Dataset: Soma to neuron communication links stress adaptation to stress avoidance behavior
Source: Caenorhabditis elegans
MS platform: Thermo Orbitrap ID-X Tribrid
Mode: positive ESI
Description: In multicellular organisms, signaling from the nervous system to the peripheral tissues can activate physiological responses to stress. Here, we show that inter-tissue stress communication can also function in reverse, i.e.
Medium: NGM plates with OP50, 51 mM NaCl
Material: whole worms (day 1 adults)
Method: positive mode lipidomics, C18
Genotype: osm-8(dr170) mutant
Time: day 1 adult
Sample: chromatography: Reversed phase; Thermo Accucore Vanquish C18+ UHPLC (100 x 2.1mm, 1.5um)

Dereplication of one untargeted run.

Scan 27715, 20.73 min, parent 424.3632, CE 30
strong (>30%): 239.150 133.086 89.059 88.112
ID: Ion formula C22H50NO6+; adduct and structure open. Likely class: Organooxygen compounds. Estimated probability 0.98.

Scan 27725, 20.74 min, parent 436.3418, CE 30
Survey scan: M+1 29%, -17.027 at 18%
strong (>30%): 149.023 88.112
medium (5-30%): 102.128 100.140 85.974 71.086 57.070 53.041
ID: Ion formula C26H46NO4+; adduct and structure open. Likely class: Benzene and substituted derivatives. Estimated probability 1.00.

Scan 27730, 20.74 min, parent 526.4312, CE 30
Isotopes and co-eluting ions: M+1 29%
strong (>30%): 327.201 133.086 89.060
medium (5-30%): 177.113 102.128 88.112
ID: Ion formula C27H60NO8+; adduct and structure open. Likely class: Organooxygen compounds. Estimated probability 0.99.

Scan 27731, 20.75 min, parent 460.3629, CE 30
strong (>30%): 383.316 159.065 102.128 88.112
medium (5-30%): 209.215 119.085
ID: Ion formula C25H50NO6+; adduct and structure open. Estimated probability 0.96.

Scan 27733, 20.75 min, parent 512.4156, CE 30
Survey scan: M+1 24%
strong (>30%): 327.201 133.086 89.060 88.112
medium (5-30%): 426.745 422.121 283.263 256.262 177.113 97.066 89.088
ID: Ion formula C26H58NO8+; adduct and structure open. Likely class: Organooxygen compounds. Estimated probability 0.99.

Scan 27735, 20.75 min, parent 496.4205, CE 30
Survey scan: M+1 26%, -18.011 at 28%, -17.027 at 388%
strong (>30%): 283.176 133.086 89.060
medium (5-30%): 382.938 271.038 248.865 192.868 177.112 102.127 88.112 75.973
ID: Ion formula C26H58NO7+; adduct and structure open. Estimated probability 0.92.

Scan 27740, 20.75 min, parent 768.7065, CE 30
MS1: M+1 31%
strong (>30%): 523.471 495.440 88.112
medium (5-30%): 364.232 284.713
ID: Ion formula C47H94NO6+; adduct and structure open. Likely class: Glycerolipids. Estimated probability 0.95.

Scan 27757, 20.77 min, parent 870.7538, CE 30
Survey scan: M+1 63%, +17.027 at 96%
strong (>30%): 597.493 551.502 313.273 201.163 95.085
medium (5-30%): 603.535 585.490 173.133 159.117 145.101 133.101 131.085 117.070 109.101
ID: Lipid: TG 52:5 (C55H96O6, [M+NH4]+). Sum composition; the individual chains are not resolved.
